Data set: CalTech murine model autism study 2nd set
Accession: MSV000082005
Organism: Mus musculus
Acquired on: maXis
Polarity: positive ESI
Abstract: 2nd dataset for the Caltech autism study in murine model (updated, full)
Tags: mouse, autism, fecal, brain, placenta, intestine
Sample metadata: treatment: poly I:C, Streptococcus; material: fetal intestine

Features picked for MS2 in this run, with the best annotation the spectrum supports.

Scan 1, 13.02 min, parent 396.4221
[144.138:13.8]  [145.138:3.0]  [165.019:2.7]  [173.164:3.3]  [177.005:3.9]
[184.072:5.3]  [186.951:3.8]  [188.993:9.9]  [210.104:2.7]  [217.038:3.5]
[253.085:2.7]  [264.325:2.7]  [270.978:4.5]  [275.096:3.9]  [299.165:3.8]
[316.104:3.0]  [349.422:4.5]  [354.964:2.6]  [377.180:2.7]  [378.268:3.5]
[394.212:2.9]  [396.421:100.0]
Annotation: Not annotated.

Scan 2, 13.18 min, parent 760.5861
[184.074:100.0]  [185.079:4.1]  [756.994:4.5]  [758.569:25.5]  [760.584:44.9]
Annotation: PC 34:1, C42H82NO8P, [M+H]+; phosphatidylcholine by its class-specific fragments. Sum composition; the individual chains are not resolved.
Fragment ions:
m/z 184.074 C5H15NO4P+
m/z 760.584 C42H83NO8P+ (precursor)

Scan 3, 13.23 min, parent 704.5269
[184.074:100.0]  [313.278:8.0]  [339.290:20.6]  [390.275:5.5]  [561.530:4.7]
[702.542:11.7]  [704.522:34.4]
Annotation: [M+H]+ of PC 30:1, C38H74NO8P (rule-based lipid annotation).
Fragment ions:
m/z 184.074 C5H15NO4P+
m/z 339.290 C21H39O3+
m/z 390.275 C20H41NO4P+
m/z 704.522 C38H75NO8P+ (precursor)

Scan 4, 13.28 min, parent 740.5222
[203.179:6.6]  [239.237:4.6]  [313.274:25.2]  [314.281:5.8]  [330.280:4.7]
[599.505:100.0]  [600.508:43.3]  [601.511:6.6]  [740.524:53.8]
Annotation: Lipid: PE 36:4 (C41H74NO8P, [M+H]+).
Fragment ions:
m/z 203.179 C15H23+
m/z 239.237 C16H31O+
m/z 313.274 C19H37O3+
m/z 330.280 C22H36NO+
m/z 599.505 C39H67O4+
m/z 740.524 C41H75NO8P+ (precursor)

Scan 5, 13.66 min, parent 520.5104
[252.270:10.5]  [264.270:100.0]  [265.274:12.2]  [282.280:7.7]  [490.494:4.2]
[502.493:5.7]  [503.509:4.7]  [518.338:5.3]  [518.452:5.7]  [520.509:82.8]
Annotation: Fragments are those of a ceramide. Mass fits Cer 18:1;O2/16:0, C34H67NO3, as [M+H-H2O]+.
Fragment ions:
m/z 252.270 C17H34N+
m/z 282.280 C18H36NO+
m/z 520.509 C34H66NO2+ (precursor)

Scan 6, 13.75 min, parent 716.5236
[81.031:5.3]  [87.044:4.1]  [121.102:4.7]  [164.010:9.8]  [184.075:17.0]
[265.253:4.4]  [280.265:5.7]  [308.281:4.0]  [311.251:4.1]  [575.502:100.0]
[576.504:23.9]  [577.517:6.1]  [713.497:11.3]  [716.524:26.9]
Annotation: The ion is C39H75NO8P+. (p = 0.99).
Fragment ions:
m/z 87.044 C4H7O2+
m/z 121.102 C9H13+
m/z 164.010 C4H7NO4P+
m/z 184.075 C12H10NO+
m/z 265.253 C18H33O+
m/z 575.502 C37H67O4+
m/z 577.517 C37H69O4+
m/z 716.524 C39H75NO8P+ (precursor)

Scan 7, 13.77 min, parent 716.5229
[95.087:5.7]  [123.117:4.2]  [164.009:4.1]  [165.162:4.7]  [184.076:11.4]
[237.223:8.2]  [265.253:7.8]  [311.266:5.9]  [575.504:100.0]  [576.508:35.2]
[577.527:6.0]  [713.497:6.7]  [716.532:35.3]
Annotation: The ion is C39H75NO8P+. Class: Glycerophospholipids. (p = 1.00).
Fragment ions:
m/z 123.117 C9H15+
m/z 184.076 C12H10NO+
m/z 265.253 C18H33O+
m/z 575.504 C37H67O4+

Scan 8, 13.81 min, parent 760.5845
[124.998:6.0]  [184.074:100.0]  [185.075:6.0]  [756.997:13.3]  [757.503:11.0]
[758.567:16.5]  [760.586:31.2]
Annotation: [M+H]+ of PC 34:1, C42H82NO8P (rule-based lipid annotation).
Fragment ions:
m/z 184.074 C5H15NO4P+
m/z 760.586 C42H83NO8P+ (precursor)

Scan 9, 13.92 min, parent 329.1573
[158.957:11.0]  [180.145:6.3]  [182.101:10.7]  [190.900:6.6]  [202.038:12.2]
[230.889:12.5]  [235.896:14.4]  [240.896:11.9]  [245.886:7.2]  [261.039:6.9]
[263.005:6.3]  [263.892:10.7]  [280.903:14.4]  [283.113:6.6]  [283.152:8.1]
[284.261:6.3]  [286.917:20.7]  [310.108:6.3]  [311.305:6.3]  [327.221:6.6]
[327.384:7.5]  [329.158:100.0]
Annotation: No confident match or formula.

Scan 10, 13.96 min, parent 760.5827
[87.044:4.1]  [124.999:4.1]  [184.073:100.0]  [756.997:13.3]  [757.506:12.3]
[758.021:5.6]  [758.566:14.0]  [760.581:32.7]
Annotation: PC 34:1, C42H82NO8P, [M+H]+; phosphatidylcholine by its class-specific fragments.
Fragment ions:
m/z 87.044 C4H7O2+
m/z 124.999 C2H6O4P+
m/z 184.073 C5H15NO4P+
m/z 760.581 C42H83NO8P+ (precursor)

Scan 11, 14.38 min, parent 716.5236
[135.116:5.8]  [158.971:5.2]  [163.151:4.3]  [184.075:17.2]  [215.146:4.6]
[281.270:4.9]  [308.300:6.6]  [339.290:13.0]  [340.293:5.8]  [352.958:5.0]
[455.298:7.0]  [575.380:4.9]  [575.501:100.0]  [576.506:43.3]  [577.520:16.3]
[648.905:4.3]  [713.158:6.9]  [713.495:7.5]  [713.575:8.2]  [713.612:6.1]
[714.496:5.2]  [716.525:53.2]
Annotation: The ion is C39H75NO8P+. (p = 0.99).
Fragment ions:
m/z 135.116 C10H15+
m/z 184.075 C12H10NO+
m/z 339.290 C21H39O3+
m/z 575.501 C37H67O4+
m/z 577.520 C37H69O4+
m/z 716.525 C39H75NO8P+ (precursor)

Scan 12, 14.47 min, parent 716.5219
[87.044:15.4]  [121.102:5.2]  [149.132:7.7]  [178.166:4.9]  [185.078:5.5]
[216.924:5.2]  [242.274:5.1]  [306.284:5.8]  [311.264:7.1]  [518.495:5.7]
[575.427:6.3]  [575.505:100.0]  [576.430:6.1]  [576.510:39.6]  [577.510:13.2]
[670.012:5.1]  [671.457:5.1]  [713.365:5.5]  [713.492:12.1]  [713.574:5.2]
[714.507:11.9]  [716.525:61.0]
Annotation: Fragments are those of a phosphatidylethanolamine. Mass fits PE 34:2, C39H74NO8P, as [M+H]+.
Fragment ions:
m/z 87.044 C4H7O2+
m/z 149.132 C11H17+
m/z 518.495 C34H64NO2+
m/z 575.505 C37H67O4+
m/z 716.525 C39H75NO8P+ (precursor)
